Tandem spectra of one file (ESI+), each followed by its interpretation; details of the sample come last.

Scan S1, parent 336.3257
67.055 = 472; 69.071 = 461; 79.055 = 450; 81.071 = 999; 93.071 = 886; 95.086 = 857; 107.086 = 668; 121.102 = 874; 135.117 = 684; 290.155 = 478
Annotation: Peaks explained: 121.102 C9H13+, 95.086 C7H11+, 93.071 C7H9+, 81.071 C6H9+. Composition C22H42NO+; not identified further. It comes off at 811 s.

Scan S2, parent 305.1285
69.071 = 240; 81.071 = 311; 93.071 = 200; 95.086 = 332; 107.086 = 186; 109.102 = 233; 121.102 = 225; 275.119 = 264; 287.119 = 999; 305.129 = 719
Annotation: Fragment formulas: 287.119 C19H15N2O+, 95.086 C7H11+. Ion formula probably C19H17N2O2+. It comes off at 811 s.

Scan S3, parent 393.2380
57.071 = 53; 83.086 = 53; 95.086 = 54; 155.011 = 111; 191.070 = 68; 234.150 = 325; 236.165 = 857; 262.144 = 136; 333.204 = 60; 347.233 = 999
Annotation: Assigned ions: 347.233 C20H31N2O3+, 236.165 C14H22NO2+. Ion formula probably C21H33N2O5+. Likely class: Carboxylic acids and derivatives. It comes off at 808 s.

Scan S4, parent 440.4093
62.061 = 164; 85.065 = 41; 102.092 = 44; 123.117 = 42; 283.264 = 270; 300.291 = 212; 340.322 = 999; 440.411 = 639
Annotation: Likely formula C27H53NO3 ([M+H]+, ion C27H54NO3+). Likely class: Fatty Acyls. It comes off at 814 s.
Structure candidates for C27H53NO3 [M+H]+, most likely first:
  CCCCCCCCCCCCCCCC(=O)OCCN1C(C)(C)CC(O)CC1(C)C (in silico) 0.20
  something else 0.80

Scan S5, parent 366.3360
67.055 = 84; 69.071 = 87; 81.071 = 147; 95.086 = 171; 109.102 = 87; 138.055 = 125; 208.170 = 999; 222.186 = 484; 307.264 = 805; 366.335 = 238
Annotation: Fragments: 307.264 C20H35O2+, 222.186 C14H24NO+, 208.170 C13H22NO+. Composition C23H44NO2+; not identified further. It comes off at 805 s.

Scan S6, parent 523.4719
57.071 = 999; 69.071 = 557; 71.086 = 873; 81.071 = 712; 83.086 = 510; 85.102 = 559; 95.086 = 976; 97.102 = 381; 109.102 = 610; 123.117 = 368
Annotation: Fragments: 95.086 C7H11+, 71.086 C5H11+, 57.071 C4H9+. Composition C33H63O4+; not identified further. Likely class: Glycerolipids. It comes off at 804 s.

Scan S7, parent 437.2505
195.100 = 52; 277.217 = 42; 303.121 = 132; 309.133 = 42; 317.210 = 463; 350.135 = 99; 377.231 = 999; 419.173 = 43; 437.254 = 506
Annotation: Main product ions: 377.231 C20H34NaO5+, 317.210 C18H30NaO3+, 309.133 C14H22NaO6+, 277.217 C18H29O2+, 195.100 C9H16NaO3+. Likely formula C22H38O7 ([M+Na]+, ion C22H38NaO7+). It comes off at 808 s.

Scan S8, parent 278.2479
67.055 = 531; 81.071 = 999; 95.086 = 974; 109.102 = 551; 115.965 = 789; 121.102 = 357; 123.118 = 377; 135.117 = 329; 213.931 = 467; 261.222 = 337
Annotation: Assigned ions: 109.102 C8H13+, 95.086 C7H11+, 81.071 C6H9+. Composition C18H32NO+; not identified further. It comes off at 810 s.

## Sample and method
Source given for the study: cereal vinegar sediment (food)
Mass spectrometer: Q Exactive HF-X
Study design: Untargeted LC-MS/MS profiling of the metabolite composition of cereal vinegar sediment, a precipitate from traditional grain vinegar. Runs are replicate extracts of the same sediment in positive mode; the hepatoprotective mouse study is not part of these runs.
Method: positive mode, HSS T3, Q Exactive HF-X
Extract: 80% methanol
Material: cereal vinegar sediment
Title: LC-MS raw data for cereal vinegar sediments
Keywords: cereal vinegar sediment, LC-MS
MassIVE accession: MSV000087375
